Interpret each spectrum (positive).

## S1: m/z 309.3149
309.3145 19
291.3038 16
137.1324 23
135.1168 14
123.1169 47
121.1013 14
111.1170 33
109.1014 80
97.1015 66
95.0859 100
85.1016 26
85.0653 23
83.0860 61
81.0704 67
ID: Composition C21H41O+; not identified further. Retention time: 8.2 min.
Structure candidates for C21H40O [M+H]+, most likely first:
- henicos-6-en-2-one, CCCCCCCCCCCCCCC=CCCCC(C)=O: 0.18
- henicos-6-en-11-one, CCCCCC=CCCCC(=O)CCCCCCCCCC: 0.04
- something else: 0.78
Annotated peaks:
- 81.0704 = C6H9+
- 83.0860 = C6H11+
- 85.0653 = C5H9O+
- 85.1016 = C6H13+
- 95.0859 = C7H11+
- 97.1015 = C7H13+
- 109.1014 = C8H13+
- 111.1170 = C8H15+
- 121.1013 = C9H13+
- 135.1168 = C10H15+
- 137.1324 = C10H17+
- 309.3145 = precursor

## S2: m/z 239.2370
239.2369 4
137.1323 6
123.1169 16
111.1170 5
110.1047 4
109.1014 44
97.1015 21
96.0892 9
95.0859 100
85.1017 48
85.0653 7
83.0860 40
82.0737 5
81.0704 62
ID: Composition C16H31O+; not identified further. Retention time: 8.2 min.
Annotated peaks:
- 81.0704 = C6H9+
- 83.0860 = C6H11+
- 85.0653 = C5H9O+
- 85.1017 = C6H13+
- 95.0859 = C7H11+
- 97.1015 = C7H13+
- 109.1014 = C8H13+
- 111.1170 = C8H15+
- 137.1323 = C10H17+
- 239.2369 = precursor

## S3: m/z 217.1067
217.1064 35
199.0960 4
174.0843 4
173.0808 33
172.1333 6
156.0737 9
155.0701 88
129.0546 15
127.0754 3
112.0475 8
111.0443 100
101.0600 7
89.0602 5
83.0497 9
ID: Composition C10H17O5+; not identified further. Retention time: 8.1 min.
Annotated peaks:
- 83.0497 = C5H7O+
- 89.0602 = C4H9O2+
- 101.0600 = C5H9O2+
- 111.0443 = C6H7O2+
- 129.0546 = C6H9O3+
- 155.0701 = C8H11O3+
- 173.0808 = C8H13O4+
- 199.0960 = C10H15O4+
- 217.1064 = precursor

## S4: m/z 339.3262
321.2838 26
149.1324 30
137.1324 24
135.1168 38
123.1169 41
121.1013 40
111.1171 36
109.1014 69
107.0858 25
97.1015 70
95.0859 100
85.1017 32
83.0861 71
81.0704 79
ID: Ion C22H43O2+, likely [M+H]+ of C22H42O2; structure open. Retention time: 8.1 min.
Annotated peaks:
- 81.0704 = C6H9+
- 83.0861 = C6H11+
- 85.1017 = C6H13+
- 95.0859 = C7H11+
- 97.1015 = C7H13+
- 107.0858 = C8H11+
- 109.1014 = C8H13+
- 111.1171 = C8H15+
- 121.1013 = C9H13+
- 135.1168 = C10H15+
- 137.1324 = C10H17+
- 149.1324 = C11H17+

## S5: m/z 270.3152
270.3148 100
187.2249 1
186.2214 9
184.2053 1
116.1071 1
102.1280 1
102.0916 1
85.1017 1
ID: Composition C18H40N+; not identified further. Retention time: 7.9 min.
Annotated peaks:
- 85.1017 = C6H13+
- 102.1280 = C6H16N+
- 186.2214 = C12H28N+
- 270.3148 = precursor

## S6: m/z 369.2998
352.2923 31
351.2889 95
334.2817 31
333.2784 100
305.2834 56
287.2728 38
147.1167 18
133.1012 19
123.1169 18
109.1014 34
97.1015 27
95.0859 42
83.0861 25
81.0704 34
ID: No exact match. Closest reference: Nephromopsic acid, CCCCCCCCCCCCCC1OC(=O)C(C)C1C(=O)O ([M+H]+ 327.2530), shifted by +42.0470 (+C3H6). So [M+H]+ of C22H40O4. Treat the relationship as a lead only. Retention time: 8.1 min.
Annotated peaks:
- 81.0704 = C6H9+
- 83.0861 = C6H11+
- 95.0859 = C7H11+
- 97.1015 = C7H13+
- 109.1014 = C8H13+
- 133.1012 = C10H13+
- 147.1167 = C11H15+
- 287.2728 = C21H35+
- 305.2834 = C21H37O+
- 333.2784 = C22H37O2+
- 351.2889 = C22H39O3+

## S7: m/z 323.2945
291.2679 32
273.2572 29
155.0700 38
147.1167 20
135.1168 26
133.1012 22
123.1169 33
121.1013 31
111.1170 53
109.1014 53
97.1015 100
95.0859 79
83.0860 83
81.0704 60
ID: Composition C21H39O2+; not identified further. Retention time: 8.0 min.
Annotated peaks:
- 81.0704 = C6H9+
- 83.0860 = C6H11+
- 95.0859 = C7H11+
- 97.1015 = C7H13+
- 109.1014 = C8H13+
- 111.1170 = C8H15+
- 121.1013 = C9H13+
- 133.1012 = C10H13+
- 135.1168 = C10H15+
- 147.1167 = C11H15+
- 273.2572 = C20H33+
- 291.2679 = C20H35O+

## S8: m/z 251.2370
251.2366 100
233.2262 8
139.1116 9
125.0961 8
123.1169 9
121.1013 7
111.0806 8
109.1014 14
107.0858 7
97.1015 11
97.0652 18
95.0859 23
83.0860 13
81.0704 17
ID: Composition C17H31O+; not identified further. Retention time: 8.2 min.
Annotated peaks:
- 81.0704 = C6H9+
- 83.0860 = C6H11+
- 95.0859 = C7H11+
- 97.0652 = C6H9O+
- 97.1015 = C7H13+
- 107.0858 = C8H11+
- 109.1014 = C8H13+
- 111.0806 = C7H11O+
- 121.1013 = C9H13+
- 125.0961 = C8H13O+
- 139.1116 = C9H15O+
- 233.2262 = C17H29+
- 251.2366 = precursor

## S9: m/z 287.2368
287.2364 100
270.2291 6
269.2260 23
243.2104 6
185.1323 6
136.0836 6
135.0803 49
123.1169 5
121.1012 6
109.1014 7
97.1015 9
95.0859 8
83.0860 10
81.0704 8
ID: Composition C20H31O+; not identified further. Retention time: 8.1 min.
Annotated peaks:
- 81.0704 = C6H9+
- 83.0860 = C6H11+
- 95.0859 = C7H11+
- 97.1015 = C7H13+
- 109.1014 = C8H13+
- 121.1012 = C9H13+
- 135.0803 = C9H11O+
- 185.1323 = C14H17+
- 243.2104 = C18H27+
- 269.2260 = C20H29+
- 287.2364 = precursor

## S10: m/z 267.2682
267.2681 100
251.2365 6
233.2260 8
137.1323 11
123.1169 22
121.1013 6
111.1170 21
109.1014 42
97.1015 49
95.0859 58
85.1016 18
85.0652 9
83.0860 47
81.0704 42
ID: Composition C18H35O+; not identified further. Retention time: 7.9 min.
Annotated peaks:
- 81.0704 = C6H9+
- 83.0860 = C6H11+
- 85.0652 = C5H9O+
- 85.1016 = C6H13+
- 95.0859 = C7H11+
- 97.1015 = C7H13+
- 109.1014 = C8H13+
- 111.1170 = C8H15+
- 121.1013 = C9H13+
- 137.1323 = C10H17+
- 233.2260 = C17H29+
- 251.2365 = C17H31O+
- 267.2681 = precursor

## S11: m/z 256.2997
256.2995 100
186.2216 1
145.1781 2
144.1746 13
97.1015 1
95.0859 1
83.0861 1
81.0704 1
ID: Composition C17H38N+; not identified further. Retention time: 8.1 min.
Annotated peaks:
- 83.0861 = C6H11+
- 97.1015 = C7H13+
- 144.1746 = C9H22N+
- 186.2216 = C12H28N+
- 256.2995 = precursor

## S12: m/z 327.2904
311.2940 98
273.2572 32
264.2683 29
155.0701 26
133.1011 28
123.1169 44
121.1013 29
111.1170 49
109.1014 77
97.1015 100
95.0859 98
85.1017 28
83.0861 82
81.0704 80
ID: Composition C20H39O3+; not identified further. Retention time: 8.2 min.
Annotated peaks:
- 81.0704 = C6H9+
- 83.0861 = C6H11+
- 85.1017 = C6H13+
- 95.0859 = C7H11+
- 97.1015 = C7H13+
- 109.1014 = C8H13+
- 111.1170 = C8H15+
- 121.1013 = C9H13+
- 133.1011 = C10H13+
- 273.2572 = C20H33+

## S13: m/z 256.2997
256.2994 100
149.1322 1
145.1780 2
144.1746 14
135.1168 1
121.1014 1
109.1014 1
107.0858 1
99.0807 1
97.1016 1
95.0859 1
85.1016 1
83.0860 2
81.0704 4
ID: Composition C17H38N+; not identified further. Retention time: 8.0 min.
Annotated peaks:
- 83.0860 = C6H11+
- 85.1016 = C6H13+
- 97.1016 = C7H13+
- 144.1746 = C9H22N+
- 256.2994 = precursor

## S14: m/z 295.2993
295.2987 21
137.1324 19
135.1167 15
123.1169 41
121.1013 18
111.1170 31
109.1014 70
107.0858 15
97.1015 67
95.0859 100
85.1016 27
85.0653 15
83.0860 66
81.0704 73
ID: Composition C20H39O+; not identified further. Retention time: 8.2 min.
Annotated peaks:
- 81.0704 = C6H9+
- 83.0860 = C6H11+
- 85.0653 = C5H9O+
- 85.1016 = C6H13+
- 95.0859 = C7H11+
- 97.1015 = C7H13+
- 107.0858 = C8H11+
- 109.1014 = C8H13+
- 111.1170 = C8H15+
- 121.1013 = C9H13+
- 135.1167 = C10H15+
- 137.1324 = C10H17+
- 295.2987 = precursor

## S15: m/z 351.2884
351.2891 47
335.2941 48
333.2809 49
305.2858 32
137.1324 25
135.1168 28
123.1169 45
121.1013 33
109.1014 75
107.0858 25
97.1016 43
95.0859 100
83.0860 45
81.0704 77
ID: Composition C22H39O3+; not identified further. Retention time: 8.1 min.
Annotated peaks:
- 81.0704 = C6H9+
- 83.0860 = C6H11+
- 95.0859 = C7H11+
- 97.1016 = C7H13+
- 107.0858 = C8H11+
- 109.1014 = C8H13+
- 121.1013 = C9H13+
- 135.1168 = C10H15+
- 137.1324 = C10H17+
- 351.2891 = precursor

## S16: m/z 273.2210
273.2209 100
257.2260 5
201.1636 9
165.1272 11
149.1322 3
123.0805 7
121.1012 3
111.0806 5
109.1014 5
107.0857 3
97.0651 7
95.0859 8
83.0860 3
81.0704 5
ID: Ion C19H29O+, likely [M+H]+ of C19H28O; structure open. Retention time: 8.0 min.
Annotated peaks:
- 81.0704 = C6H9+
- 83.0860 = C6H11+
- 95.0859 = C7H11+
- 97.0651 = C6H9O+
- 107.0857 = C8H11+
- 109.1014 = C8H13+
- 111.0806 = C7H11O+
- 121.1012 = C9H13+
- 123.0805 = C8H11O+
- 149.1322 = C11H17+
- 165.1272 = C11H17O+
- 201.1636 = C15H21+
- 273.2209 = precursor

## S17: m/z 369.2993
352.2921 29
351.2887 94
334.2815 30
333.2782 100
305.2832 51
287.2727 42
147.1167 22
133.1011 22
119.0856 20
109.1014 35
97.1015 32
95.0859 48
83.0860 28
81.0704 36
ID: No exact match. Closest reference: Nephromopsic acid, CCCCCCCCCCCCCC1OC(=O)C(C)C1C(=O)O ([M+H]+ 327.2530), shifted by +42.0470 (+C3H6). That gives C22H40O4 ([M+H]+). The link is tentative. Retention time: 8.2 min.
Annotated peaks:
- 81.0704 = C6H9+
- 83.0860 = C6H11+
- 95.0859 = C7H11+
- 97.1015 = C7H13+
- 109.1014 = C8H13+
- 119.0856 = C9H11+
- 133.1011 = C10H13+
- 147.1167 = C11H15+
- 287.2727 = C21H35+
- 305.2832 = C21H37O+
- 333.2782 = C22H37O2+
- 351.2887 = C22H39O3+

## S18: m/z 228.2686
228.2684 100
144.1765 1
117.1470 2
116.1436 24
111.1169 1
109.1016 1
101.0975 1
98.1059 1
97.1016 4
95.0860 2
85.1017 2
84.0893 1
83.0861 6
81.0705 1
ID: Composition C15H34N+; not identified further. Likely class: Organonitrogen compounds. Retention time: 8.2 min.
Annotated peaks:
- 83.0861 = C6H11+
- 85.1017 = C6H13+
- 97.1016 = C7H13+
- 111.1169 = C8H15+
- 116.1436 = C7H18N+
- 228.2684 = precursor

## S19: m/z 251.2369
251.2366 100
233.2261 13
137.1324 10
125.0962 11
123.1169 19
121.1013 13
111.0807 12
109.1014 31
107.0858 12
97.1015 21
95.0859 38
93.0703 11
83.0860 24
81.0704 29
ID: Composition C17H31O+; not identified further. Retention time: 8.0 min.
Annotated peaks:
- 81.0704 = C6H9+
- 83.0860 = C6H11+
- 93.0703 = C7H9+
- 95.0859 = C7H11+
- 97.1015 = C7H13+
- 107.0858 = C8H11+
- 109.1014 = C8H13+
- 111.0807 = C7H11O+
- 121.1013 = C9H13+
- 125.0962 = C8H13O+
- 137.1324 = C10H17+
- 233.2261 = C17H29+
- 251.2366 = precursor

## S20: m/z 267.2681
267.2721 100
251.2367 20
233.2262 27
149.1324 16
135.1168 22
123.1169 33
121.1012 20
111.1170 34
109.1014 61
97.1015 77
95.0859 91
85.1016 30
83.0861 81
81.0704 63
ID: Level 3: C18H34O | [M+H]+ | FOH 18:2 or isomer. Double-bond position and branching are not determined. Retention time: 8.0 min.
Annotated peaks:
- 81.0704 = C6H9+
- 83.0861 = C6H11+
- 85.1016 = C6H13+
- 95.0859 = C7H11+
- 97.1015 = C7H13+
- 109.1014 = C8H13+
- 111.1170 = C8H15+
- 121.1012 = C9H13+
- 251.2367 = C17H31O+

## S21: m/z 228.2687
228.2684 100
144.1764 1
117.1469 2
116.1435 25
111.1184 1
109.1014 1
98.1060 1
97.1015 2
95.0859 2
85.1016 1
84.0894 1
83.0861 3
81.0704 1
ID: Composition C15H34N+; not identified further. Retention time: 8.0 min.
Annotated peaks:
- 83.0861 = C6H11+
- 85.1016 = C6H13+
- 97.1015 = C7H13+
- 116.1435 = C7H18N+
- 228.2684 = precursor

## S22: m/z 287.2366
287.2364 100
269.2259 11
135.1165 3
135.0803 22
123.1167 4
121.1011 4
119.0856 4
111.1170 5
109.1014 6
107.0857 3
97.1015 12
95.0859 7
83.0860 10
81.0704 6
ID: Composition C20H31O+; not identified further. Retention time: 8.0 min.
Annotated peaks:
- 81.0704 = C6H9+
- 83.0860 = C6H11+
- 95.0859 = C7H11+
- 97.1015 = C7H13+
- 107.0857 = C8H11+
- 109.1014 = C8H13+
- 111.1170 = C8H15+
- 119.0856 = C9H11+
- 121.1011 = C9H13+
- 135.0803 = C9H11O+
- 135.1165 = C10H15+
- 269.2259 = C20H29+
- 287.2364 = precursor

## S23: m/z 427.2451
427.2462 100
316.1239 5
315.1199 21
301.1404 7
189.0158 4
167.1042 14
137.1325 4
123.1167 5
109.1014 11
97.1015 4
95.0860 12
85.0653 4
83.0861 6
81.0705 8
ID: Ion C24H36NaO5+, likely [M+Na]+ of C24H36O5; structure open. Retention time: 8.1 min.
Annotated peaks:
- 81.0705 = C6H9+
- 83.0861 = C6H11+
- 85.0653 = C5H9O+
- 95.0860 = C7H11+
- 97.1015 = C7H13+
- 109.1014 = C8H13+
- 137.1325 = C10H17+
- 167.1042 = C8H16NaO2+
- 189.0158 = C8H6NaO4+
- 301.1404 = C16H22NaO4+
- 315.1199 = C16H20NaO5+
- 427.2462 = precursor

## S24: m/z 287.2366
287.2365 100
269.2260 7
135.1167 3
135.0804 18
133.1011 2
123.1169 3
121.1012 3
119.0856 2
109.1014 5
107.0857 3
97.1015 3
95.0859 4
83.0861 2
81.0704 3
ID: Composition C20H31O+; not identified further. Retention time: 7.9 min.
Annotated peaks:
- 81.0704 = C6H9+
- 83.0861 = C6H11+
- 95.0859 = C7H11+
- 97.1015 = C7H13+
- 107.0857 = C8H11+
- 109.1014 = C8H13+
- 119.0856 = C9H11+
- 121.1012 = C9H13+
- 133.1011 = C10H13+
- 135.0804 = C9H11O+
- 135.1167 = C10H15+
- 269.2260 = C20H29+
- 287.2365 = precursor

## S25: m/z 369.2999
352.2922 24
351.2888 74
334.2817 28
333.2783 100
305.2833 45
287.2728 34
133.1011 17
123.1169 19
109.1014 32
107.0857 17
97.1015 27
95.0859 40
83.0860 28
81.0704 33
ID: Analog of Nephromopsic acid (CCCCCCCCCCCCCC1OC(=O)C(C)C1C(=O)O); mass difference +42.0470, +C3H6. Ion C22H41O4+, neutral C22H40O4. Reads as C3H6 more (longer chain). The scaffold is a hypothesis. Retention time: 8.1 min.
Annotated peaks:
- 81.0704 = C6H9+
- 83.0860 = C6H11+
- 95.0859 = C7H11+
- 97.1015 = C7H13+
- 107.0857 = C8H11+
- 109.1014 = C8H13+
- 133.1011 = C10H13+
- 287.2728 = C21H35+
- 305.2833 = C21H37O+
- 333.2783 = C22H37O2+
- 351.2888 = C22H39O3+

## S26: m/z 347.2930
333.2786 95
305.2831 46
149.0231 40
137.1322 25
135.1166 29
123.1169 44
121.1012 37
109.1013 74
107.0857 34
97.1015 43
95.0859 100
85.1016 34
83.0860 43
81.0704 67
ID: Level 4: C23H39O2+. Retention time: 8.2 min.
Annotated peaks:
- 81.0704 = C6H9+
- 83.0860 = C6H11+
- 85.1016 = C6H13+
- 95.0859 = C7H11+
- 97.1015 = C7H13+
- 107.0857 = C8H11+
- 109.1013 = C8H13+
- 121.1012 = C9H13+
- 135.1166 = C10H15+
- 137.1322 = C10H17+
- 333.2786 = C22H37O2+

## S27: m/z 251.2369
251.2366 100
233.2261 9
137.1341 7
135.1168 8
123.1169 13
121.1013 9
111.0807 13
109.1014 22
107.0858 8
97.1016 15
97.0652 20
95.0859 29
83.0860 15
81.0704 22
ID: Composition C17H31O+; not identified further. Retention time: 8.1 min.
Annotated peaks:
- 81.0704 = C6H9+
- 83.0860 = C6H11+
- 95.0859 = C7H11+
- 97.0652 = C6H9O+
- 97.1016 = C7H13+
- 107.0858 = C8H11+
- 109.1014 = C8H13+
- 111.0807 = C7H11O+
- 121.1013 = C9H13+
- 135.1168 = C10H15+
- 233.2261 = C17H29+
- 251.2366 = precursor

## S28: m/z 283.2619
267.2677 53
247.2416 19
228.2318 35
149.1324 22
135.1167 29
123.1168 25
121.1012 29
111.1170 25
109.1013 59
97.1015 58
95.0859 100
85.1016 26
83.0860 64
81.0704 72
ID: C18H34O2, [M+H]+: FA 18:1 or an isomer (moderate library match). The chain is known only by its carbons and double bonds. Retention time: 8.0 min.
Annotated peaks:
- 81.0704 = C6H9+
- 83.0860 = C6H11+
- 85.1016 = C6H13+
- 95.0859 = C7H11+
- 97.1015 = C7H13+
- 109.1013 = C8H13+
- 111.1170 = C8H15+
- 121.1012 = C9H13+
- 135.1167 = C10H15+
- 149.1324 = C11H17+
- 247.2416 = C18H31+

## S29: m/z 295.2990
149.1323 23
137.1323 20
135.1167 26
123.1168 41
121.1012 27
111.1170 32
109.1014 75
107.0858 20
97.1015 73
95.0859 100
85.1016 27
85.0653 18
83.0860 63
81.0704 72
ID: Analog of Lactobacillic acid (CCCCCCC1CC1CCCCCCCCCC(=O)O); mass difference -1.9793, +CH2 -O. Formula C20H38O, [M+H]+. The scaffold is a hypothesis. Retention time: 7.9 min.
Annotated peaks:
- 81.0704 = C6H9+
- 83.0860 = C6H11+
- 85.0653 = C5H9O+
- 85.1016 = C6H13+
- 95.0859 = C7H11+
- 97.1015 = C7H13+
- 107.0858 = C8H11+
- 109.1014 = C8H13+
- 111.1170 = C8H15+
- 121.1012 = C9H13+
- 135.1167 = C10H15+
- 137.1323 = C10H17+
- 149.1323 = C11H17+

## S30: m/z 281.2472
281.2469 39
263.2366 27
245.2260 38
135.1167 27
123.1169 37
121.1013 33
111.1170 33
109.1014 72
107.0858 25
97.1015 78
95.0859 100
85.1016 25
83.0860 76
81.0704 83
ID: Composition C18H33O2+; not identified further. Retention time: 8.1 min.
Annotated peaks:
- 81.0704 = C6H9+
- 83.0860 = C6H11+
- 85.1016 = C6H13+
- 95.0859 = C7H11+
- 97.1015 = C7H13+
- 107.0858 = C8H11+
- 109.1014 = C8H13+
- 111.1170 = C8H15+
- 121.1013 = C9H13+
- 135.1167 = C10H15+
- 245.2260 = C18H29+
- 263.2366 = C18H31O+
- 281.2469 = precursor

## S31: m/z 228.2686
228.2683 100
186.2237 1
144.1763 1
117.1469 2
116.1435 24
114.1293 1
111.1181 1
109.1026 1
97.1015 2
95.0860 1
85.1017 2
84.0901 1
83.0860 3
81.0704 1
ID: Composition C15H34N+; not identified further. Likely class: Organonitrogen compounds. Retention time: 8.1 min.
Annotated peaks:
- 83.0860 = C6H11+
- 85.1017 = C6H13+
- 97.1015 = C7H13+
- 116.1435 = C7H18N+
- 228.2683 = precursor

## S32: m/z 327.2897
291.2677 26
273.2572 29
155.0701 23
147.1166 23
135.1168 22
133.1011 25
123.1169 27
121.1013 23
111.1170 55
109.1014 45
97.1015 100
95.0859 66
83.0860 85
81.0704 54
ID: Composition C20H39O3+; not identified further. Retention time: 8.0 min.
Annotated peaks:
- 81.0704 = C6H9+
- 83.0860 = C6H11+
- 95.0859 = C7H11+
- 97.1015 = C7H13+
- 109.1014 = C8H13+
- 111.1170 = C8H15+
- 121.1013 = C9H13+
- 133.1011 = C10H13+
- 135.1168 = C10H15+
- 147.1166 = C11H15+
- 273.2572 = C20H33+
- 291.2677 = C20H35O+

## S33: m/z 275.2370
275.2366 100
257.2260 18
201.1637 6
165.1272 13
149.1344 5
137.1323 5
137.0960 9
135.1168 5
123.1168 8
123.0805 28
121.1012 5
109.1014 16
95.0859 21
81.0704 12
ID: Ion C19H31O+, likely [M+H]+ of C19H30O; structure open. Retention time: 8.1 min.
Structure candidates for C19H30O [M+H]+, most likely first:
- CC1(C)CCCC2(C)C1CCC1CC3CC12CCC3=O: 0.09
- CC1=CCC2C(CCC3C(C)(C)CCCC23C)C(=O)C1: 0.03
- something else: 0.88
Annotated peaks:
- 81.0704 = C6H9+
- 95.0859 = C7H11+
- 109.1014 = C8H13+
- 121.1012 = C9H13+
- 123.0805 = C8H11O+
- 135.1168 = C10H15+
- 137.0960 = C9H13O+
- 137.1323 = C10H17+
- 165.1272 = C11H17O+
- 201.1637 = C15H21+
- 257.2260 = C19H29+
- 275.2366 = precursor

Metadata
MS platform: Q Exactive
Study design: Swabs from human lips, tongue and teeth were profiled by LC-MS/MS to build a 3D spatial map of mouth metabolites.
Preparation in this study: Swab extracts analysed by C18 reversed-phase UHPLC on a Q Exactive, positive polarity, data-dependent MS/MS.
Method: C18 RP-UHPLC, Q Exactive, positive mode
Run type: standard
Title: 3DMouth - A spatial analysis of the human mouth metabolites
